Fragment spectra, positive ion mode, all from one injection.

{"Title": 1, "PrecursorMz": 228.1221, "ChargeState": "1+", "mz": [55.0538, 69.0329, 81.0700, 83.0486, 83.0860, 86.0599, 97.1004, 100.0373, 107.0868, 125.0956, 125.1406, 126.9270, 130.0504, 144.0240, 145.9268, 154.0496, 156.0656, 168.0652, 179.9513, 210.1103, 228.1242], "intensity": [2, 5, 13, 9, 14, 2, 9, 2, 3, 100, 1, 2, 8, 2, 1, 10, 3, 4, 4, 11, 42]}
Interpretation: The ion is C11H18NO4+. Estimated probability 0.98. Retention 3.2 min.
Peak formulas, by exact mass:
  69.0329 = C4H5O+
  81.0700 = C6H9+
  83.0486 = C5H7O+
  83.0860 = C6H11+
  97.1004 = C7H13+
  125.0956 = C8H13O+
  130.0504 = C5H8NO3+ (C6H10O lost)
  154.0496 = C7H8NO3+ (C4H10O lost)
  228.1242 = C11H18NO4+ (precursor)

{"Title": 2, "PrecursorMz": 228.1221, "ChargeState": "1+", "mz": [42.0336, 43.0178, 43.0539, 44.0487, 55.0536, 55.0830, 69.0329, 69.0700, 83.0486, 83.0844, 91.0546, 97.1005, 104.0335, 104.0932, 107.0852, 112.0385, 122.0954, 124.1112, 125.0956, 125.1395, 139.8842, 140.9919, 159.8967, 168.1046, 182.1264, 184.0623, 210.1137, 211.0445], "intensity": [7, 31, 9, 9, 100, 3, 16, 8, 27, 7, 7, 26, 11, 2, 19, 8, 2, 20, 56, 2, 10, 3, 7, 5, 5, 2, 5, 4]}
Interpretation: C11H18NO4+; most likely C11H17NO4 as [M+H]+. No structure assigned. Estimated probability 0.84. Retention 3.2 min.
Peak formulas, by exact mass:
  42.0336 = C2H4N+
  43.0178 = C2H3O+
  43.0539 = C3H7+
  44.0487 = C2H6N+
  55.0536 = C4H7+
  69.0329 = C4H5O+
  69.0700 = C5H9+
  83.0486 = C5H7O+
  83.0844 = C6H11+
  91.0546 = C7H7+
  97.1005 = C7H13+
  104.0335 = C3H6NO3+
  107.0852 = C8H11+
  112.0385 = C5H6NO2+
  124.1112 = C8H14N+
  125.0956 = C8H13O+

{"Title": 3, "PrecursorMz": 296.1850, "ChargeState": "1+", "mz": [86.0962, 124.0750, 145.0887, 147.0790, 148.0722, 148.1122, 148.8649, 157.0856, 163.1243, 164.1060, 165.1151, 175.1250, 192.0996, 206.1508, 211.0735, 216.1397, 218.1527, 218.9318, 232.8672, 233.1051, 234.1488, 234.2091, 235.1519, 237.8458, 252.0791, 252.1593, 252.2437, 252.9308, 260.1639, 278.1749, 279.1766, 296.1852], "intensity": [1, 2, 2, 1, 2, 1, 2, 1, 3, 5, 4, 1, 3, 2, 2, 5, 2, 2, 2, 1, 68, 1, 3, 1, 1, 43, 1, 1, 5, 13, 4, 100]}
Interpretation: C16H26NO4+; most likely C16H25NO4 as [M+H]+. No structure assigned. Estimated probability 0.84. Retention 3.3 min.
Peak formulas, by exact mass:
  164.1060 = C10H14NO+
  234.1488 = C14H20NO2+ (C2H6O2 lost)
  252.1593 = C14H22NO3+ (C2H4O lost)
  260.1639 = C16H22NO2+ (2 H2O lost)
  278.1749 = C16H24NO3+ (H2O lost)
  296.1852 = C16H26NO4+ (precursor)
Chance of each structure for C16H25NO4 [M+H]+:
  0.06 Serratanidine, CC1(O)CC(O)C23CCCN4CCCC42C(=O)CC3C1O
  0.04 penicillenol C1, CC=CCCCC(C)C(O)=C1C(=O)C(C(C)O)N(C)C1=O
  0.90 not listed

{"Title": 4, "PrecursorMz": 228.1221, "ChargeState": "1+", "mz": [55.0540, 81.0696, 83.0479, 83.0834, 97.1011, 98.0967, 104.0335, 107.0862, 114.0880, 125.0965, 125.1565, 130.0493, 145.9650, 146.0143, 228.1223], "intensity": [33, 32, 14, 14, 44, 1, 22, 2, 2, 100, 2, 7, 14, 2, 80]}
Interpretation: The ion is C11H18NO4+. Estimated probability 0.98. Retention 3.3 min.
Peak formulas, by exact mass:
  55.0540 = C4H7+
  81.0696 = C6H9+
  83.0479 = C5H7O+
  97.1011 = C7H13+
  104.0335 = C3H6NO3+
  125.0965 = C8H13O+
  130.0493 = C5H8NO3+ (C6H10O lost)
  228.1223 = C11H18NO4+ (precursor)

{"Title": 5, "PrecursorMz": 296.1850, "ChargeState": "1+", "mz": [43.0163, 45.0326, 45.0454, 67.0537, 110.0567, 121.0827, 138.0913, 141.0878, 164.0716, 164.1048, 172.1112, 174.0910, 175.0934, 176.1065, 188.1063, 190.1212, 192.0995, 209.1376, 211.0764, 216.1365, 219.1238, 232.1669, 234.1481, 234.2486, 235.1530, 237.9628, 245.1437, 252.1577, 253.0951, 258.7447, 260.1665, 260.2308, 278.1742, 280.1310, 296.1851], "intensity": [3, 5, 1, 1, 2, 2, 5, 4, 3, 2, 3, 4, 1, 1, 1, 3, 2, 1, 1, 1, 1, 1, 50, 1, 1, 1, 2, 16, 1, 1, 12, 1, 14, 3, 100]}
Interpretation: C16H26NO4+; most likely C16H25NO4 as [M+H]+. No structure assigned. Estimated probability 0.92. Retention 3.3 min.
Peak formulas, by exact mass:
  45.0326 = C2H5O+
  138.0913 = C8H12NO+
  190.1212 = C12H16NO+
  234.1481 = C14H20NO2+ (C2H6O2 lost)
  252.1577 = C14H22NO3+ (C2H4O lost)
  278.1742 = C16H24NO3+ (H2O lost)
  296.1851 = C16H26NO4+ (precursor)

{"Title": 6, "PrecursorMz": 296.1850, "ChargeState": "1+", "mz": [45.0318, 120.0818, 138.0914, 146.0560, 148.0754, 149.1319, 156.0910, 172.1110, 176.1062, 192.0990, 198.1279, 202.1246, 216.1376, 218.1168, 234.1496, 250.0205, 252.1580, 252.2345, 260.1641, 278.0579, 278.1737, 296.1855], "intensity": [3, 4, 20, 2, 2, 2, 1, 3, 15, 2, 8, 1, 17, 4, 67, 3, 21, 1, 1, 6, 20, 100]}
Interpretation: C16H26NO4+; most likely C16H25NO4 as [M+H]+. No structure assigned. Estimated probability 0.94. Retention 3.3 min.
Peak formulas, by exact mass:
  138.0914 = C8H12NO+
  176.1062 = C11H14NO+
  198.1279 = C14H16N+ (C2H10O4 lost)
  216.1376 = C14H18NO+ (C2H8O3 lost)
  218.1168 = C13H16NO2+ (C3H10O2 lost)
  234.1496 = C14H20NO2+ (C2H6O2 lost)
  252.1580 = C14H22NO3+ (C2H4O lost)
  278.1737 = C16H24NO3+ (H2O lost)
  296.1855 = C16H26NO4+ (precursor)

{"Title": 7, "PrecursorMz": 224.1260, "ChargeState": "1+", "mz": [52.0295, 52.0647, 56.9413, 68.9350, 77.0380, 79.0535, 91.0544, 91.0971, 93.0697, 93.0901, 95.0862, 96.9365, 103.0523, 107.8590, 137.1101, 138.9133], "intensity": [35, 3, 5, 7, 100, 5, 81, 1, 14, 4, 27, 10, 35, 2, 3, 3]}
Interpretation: The ion is C12H18NO3+. Estimated probability 1.00. Retention 3.4 min.
Peak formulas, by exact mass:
  77.0380 = C6H5+
  79.0535 = C6H7+
  91.0544 = C7H7+
  93.0697 = C7H9+
  95.0862 = C7H11+

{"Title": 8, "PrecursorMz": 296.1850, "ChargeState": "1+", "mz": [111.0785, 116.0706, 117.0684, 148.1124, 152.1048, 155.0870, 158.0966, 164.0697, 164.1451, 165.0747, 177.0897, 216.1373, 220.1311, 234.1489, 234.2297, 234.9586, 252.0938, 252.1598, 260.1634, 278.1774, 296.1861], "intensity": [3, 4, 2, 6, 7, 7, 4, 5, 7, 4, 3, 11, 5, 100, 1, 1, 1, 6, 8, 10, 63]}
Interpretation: C16H26NO4+; most likely C16H25NO4 as [M+H]+. No structure assigned. Estimated probability 0.94. Retention 3.4 min.
Peak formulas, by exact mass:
  148.1124 = C10H14N+
  164.0697 = C9H10NO2+
  216.1373 = C14H18NO+ (C2H8O3 lost)
  220.1311 = C13H18NO2+ (C3H8O2 lost)
  234.1489 = C14H20NO2+ (C2H6O2 lost)
  252.1598 = C14H22NO3+ (C2H4O lost)
  260.1634 = C16H22NO2+ (2 H2O lost)
  296.1861 = C16H26NO4+ (precursor)
Chance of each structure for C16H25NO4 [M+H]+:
  0.17 Serratanidine, CC1(O)CC(O)C23CCCN4CCCC42C(=O)CC3C1O
  0.06 CC1CC23C4CCCN2CCC(O)C3(O)C(CC4=O)C1O (in silico)
  0.77 not listed

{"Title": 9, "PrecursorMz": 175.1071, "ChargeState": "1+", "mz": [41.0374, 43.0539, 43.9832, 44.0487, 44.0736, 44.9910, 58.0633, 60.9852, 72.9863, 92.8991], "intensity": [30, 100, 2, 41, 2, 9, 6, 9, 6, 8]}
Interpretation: C7H15N2O3+; most likely C7H14N2O3 as [M+H]+. No structure assigned. Class: Carboxylic acids and derivatives. Estimated probability 0.96. Retention 3.6 min.
Peak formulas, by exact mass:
  41.0374 = C3H5+
  43.0539 = C3H7+
  44.0487 = C2H6N+
Chance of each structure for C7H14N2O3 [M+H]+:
  0.12 CC(C)CC(NC(N)=O)C(=O)O
  0.06 carbamoyl (2S)-2-amino-4-methylpentanoate, CC(C)CC(N)C(=O)OC(N)=O
  0.82 not listed

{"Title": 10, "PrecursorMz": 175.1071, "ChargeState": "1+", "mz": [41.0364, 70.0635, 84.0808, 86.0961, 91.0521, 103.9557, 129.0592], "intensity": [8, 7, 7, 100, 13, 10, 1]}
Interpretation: C7H15N2O3+; most likely C7H14N2O3 as [M+H]+. No structure assigned. Estimated probability 0.94. Retention 3.7 min.
Peak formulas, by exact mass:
  84.0808 = C5H10N+ (C2H5NO3 lost)
  86.0961 = C5H12N+ (C2H3NO3 lost)
Chance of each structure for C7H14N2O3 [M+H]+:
  0.20 CC(C)CC(NC(N)=O)C(=O)O
  0.80 not listed

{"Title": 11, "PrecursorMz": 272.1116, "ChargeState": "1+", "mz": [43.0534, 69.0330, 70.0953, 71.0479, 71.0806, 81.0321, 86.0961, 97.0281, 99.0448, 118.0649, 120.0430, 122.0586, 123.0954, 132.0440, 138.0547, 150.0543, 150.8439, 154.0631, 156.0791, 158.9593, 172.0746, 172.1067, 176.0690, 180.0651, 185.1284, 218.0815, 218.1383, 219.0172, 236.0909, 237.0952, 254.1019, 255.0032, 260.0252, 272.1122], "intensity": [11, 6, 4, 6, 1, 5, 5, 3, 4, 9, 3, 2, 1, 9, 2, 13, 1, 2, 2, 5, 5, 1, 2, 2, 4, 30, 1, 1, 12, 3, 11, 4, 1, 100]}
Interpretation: C12H18NO6+; most likely C12H17NO6 as [M+H]+. No structure assigned. Class: Benzene and substituted derivatives. Estimated probability 1.00. Retention 3.7 min.
Peak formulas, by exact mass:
  43.0534 = C3H7+
  69.0330 = C4H5O+
  71.0479 = C4H7O+
  81.0321 = C5H5O+
  86.0961 = C5H12N+
  97.0281 = C5H5O2+
  99.0448 = C5H7O2+
  118.0649 = C8H8N+
  120.0430 = C7H6NO+
  122.0586 = C7H8NO+
  132.0440 = C8H6NO+
  138.0547 = C7H8NO2+
  150.0543 = C8H8NO2+
  172.0746 = C11H10NO+
  176.0690 = C10H10NO2+ (C2H8O4 lost)
  180.0651 = C9H10NO3+ (C3H8O3 lost)
  218.0815 = C12H12NO3+ (3 H2O lost)
  236.0909 = C12H14NO4+ (2 H2O lost)
  254.1019 = C12H16NO5+ (H2O lost)
  272.1122 = C12H18NO6+ (precursor)
Chance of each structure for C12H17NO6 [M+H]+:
  0.44 O=C(O)c1ccccc1NCC(O)C(O)C(O)CO
  0.08 O=C(O)c1ccc(NCC(O)C(O)C(O)CO)cc1 (in silico)
  0.48 not listed

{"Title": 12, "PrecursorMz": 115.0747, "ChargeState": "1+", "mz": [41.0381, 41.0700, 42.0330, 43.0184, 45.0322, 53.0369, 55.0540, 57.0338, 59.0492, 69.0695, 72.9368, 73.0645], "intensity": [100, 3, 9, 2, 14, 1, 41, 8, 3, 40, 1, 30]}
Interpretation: C6H11O2+; most likely C6H10O2 as [M+H]+. No structure assigned. Estimated probability 0.74. Retention 3.8 min.
Peak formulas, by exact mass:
  41.0381 = C3H5+ (C3H6O2 lost)
  45.0322 = C2H5O+ (C4H6O lost)
  55.0540 = C4H7+ (C2H4O2 lost)
  57.0338 = C3H5O+ (C3H6O lost)
  69.0695 = C5H9+ (CH2O2 lost)
  73.0645 = C4H9O+ (C2H2O lost)

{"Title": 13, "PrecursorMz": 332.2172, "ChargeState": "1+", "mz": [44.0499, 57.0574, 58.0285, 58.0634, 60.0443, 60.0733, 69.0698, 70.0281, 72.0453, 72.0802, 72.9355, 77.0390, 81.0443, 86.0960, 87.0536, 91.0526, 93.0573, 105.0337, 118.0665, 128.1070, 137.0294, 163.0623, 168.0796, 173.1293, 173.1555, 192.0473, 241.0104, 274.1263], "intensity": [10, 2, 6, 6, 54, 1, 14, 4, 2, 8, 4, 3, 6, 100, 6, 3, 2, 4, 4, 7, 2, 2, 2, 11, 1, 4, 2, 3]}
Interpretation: C15H30N3O5+; most likely C15H29N3O5 as [M+H]+. No structure assigned. Estimated probability 0.99. Retention 3.8 min.
Peak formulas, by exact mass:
  44.0499 = C2H6N+
  58.0285 = C2H4NO+
  60.0443 = C2H6NO+
  69.0698 = C5H9+
  70.0281 = C3H4NO+
  72.0802 = C4H10N+
  81.0443 = C4H5N2+
  86.0960 = C5H12N+
  128.1070 = C7H14NO+
Chance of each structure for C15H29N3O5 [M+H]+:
  0.07 Ser-Ile-Ile, CCC(C)C(NC(=O)C(NC(=O)C(N)CO)C(C)CC)C(=O)O
  0.04 Ser-Ile-Leu, CCC(C)C(NC(=O)C(N)CO)C(=O)NC(CC(C)C)C(=O)O
  0.89 not listed

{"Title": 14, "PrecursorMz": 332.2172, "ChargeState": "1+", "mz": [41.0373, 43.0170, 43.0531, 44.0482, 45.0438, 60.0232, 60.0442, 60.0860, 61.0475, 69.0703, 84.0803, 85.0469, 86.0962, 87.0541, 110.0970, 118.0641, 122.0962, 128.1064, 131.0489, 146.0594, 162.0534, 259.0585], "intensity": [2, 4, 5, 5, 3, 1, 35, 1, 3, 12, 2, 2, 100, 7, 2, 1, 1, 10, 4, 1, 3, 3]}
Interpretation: C15H30N3O5+; most likely C15H29N3O5 as [M+H]+. No structure assigned. Estimated probability 1.00. Retention 3.8 min.
Peak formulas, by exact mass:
  43.0170 = C2H3O+
  43.0531 = C3H7+
  44.0482 = C2H6N+
  60.0442 = C2H6NO+
  69.0703 = C5H9+
  86.0962 = C5H12N+
  87.0541 = C3H7N2O+
  128.1064 = C7H14NO+
Chance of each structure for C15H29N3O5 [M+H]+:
  0.09 Ser-Leu-Ile, CCC(C)C(NC(=O)C(CC(C)C)NC(=O)C(N)CO)C(=O)O
  0.07 Marimastat, CNC(=O)C(NC(=O)C(CC(C)C)C(O)C(=O)NO)C(C)(C)C
  0.06 Ser-Ile-Ile, CCC(C)C(NC(=O)C(NC(=O)C(N)CO)C(C)CC)C(=O)O
  0.06 Ser-Ile-Leu, CCC(C)C(NC(=O)C(N)CO)C(=O)NC(CC(C)C)C(=O)O
  0.03 Ile-Ser-Ile, CCC(C)C(N)C(=O)NC(CO)C(=O)NC(C(=O)O)C(C)CC
  0.69 not listed

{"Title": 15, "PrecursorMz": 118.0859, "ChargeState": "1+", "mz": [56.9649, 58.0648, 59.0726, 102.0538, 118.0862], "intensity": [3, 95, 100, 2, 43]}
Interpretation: The ion is C5H12NO2+. Class: Carboxylic acids and derivatives. Estimated probability 1.00. Retention 3.8 min.
Peak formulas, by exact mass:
  58.0648 = C3H8N+ (C2H4O2 lost)
  118.0862 = C5H12NO2+ (precursor)

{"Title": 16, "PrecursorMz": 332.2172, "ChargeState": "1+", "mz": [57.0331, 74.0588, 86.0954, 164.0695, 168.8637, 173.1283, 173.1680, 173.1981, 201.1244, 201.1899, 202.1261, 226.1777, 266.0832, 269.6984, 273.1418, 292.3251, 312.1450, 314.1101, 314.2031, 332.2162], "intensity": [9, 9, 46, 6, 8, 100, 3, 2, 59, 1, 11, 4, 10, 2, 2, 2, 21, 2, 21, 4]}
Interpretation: C15H30N3O5+; most likely C15H29N3O5 as [M+H]+. No structure assigned. Class: Carboxylic acids and derivatives. Estimated probability 0.94. Retention 4.0 min.
Peak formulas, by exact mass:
  57.0331 = C3H5O+
  74.0588 = C3H8NO+
  86.0954 = C5H12N+
  164.0695 = C9H10NO2+
  173.1283 = C8H17N2O2+
  201.1244 = C12H15N3+•
  332.2162 = C15H30N3O5+ (precursor)
Chance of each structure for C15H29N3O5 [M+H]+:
  0.23 Ser-Leu-Leu, CC(C)CC(NC(=O)C(CC(C)C)NC(=O)C(N)CO)C(=O)O
  0.09 Ser-Leu-Ile, CCC(C)C(NC(=O)C(CC(C)C)NC(=O)C(N)CO)C(=O)O
  0.07 Ser-Ile-Leu, CCC(C)C(NC(=O)C(N)CO)C(=O)NC(CC(C)C)C(=O)O
  0.05 Ser-Ile-Ile, CCC(C)C(NC(=O)C(NC(=O)C(N)CO)C(C)CC)C(=O)O
  0.56 not listed

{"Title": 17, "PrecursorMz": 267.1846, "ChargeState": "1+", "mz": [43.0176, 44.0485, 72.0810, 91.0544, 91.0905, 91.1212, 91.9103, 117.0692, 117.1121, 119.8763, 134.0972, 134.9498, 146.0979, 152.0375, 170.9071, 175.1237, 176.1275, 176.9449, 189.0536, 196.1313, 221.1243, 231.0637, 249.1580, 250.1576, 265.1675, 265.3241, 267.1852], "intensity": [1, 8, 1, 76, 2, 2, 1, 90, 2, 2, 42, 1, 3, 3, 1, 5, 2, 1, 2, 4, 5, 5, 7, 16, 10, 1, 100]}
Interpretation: C18H23N2+; most likely C18H22N2 as [M+H]+. No structure assigned. Estimated probability 0.93. Retention 4.0 min.
Peak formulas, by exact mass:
  44.0485 = C2H6N+
  91.0544 = C7H7+
  117.0692 = C9H9+
  134.0972 = C9H12N+
  175.1237 = C11H15N2+ (C7H8 lost)
  250.1576 = C18H20N+ (NH3 lost)
  267.1852 = C18H23N2+ (precursor)
Chance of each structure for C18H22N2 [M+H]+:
  0.40 Xenocockiamide A, c1ccc(CC2CNC(Cc3ccccc3)CN2)cc1
  0.60 not listed

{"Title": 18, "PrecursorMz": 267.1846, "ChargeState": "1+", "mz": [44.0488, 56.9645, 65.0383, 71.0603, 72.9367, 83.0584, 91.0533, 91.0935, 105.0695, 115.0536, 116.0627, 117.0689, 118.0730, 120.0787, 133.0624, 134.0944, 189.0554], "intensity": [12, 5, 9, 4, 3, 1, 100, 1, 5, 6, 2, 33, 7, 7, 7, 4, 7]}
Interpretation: The ion is C18H23N2+. Estimated probability 0.99. Retention 4.0 min.
Peak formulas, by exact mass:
  44.0488 = C2H6N+
  65.0383 = C5H5+
  71.0603 = C3H7N2+
  91.0533 = C7H7+
  105.0695 = C8H9+
  115.0536 = C9H7+
  117.0689 = C9H9+
Chance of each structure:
  0.17 tranylcypromine, NC1CC1c1ccccc1 as [2M+H]+
  0.07 Xenocockiamide A, c1ccc(CC2CNC(Cc3ccccc3)CN2)cc1 as [M+H]+
  0.76 not listed

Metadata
Organism or sample type: Aspergillus section Flavi
Acquired on: Agilent Quadrupole Time-of-Flight LC/MS
Run details: medium: Czapek yeast agar (CYA); material: agar culture plugs; extract: isopropanol:ethyl acetate (1:3) with 1% formic acid; time: 7 days
Dataset: Chemodiversity in Aspergillus section Flavi
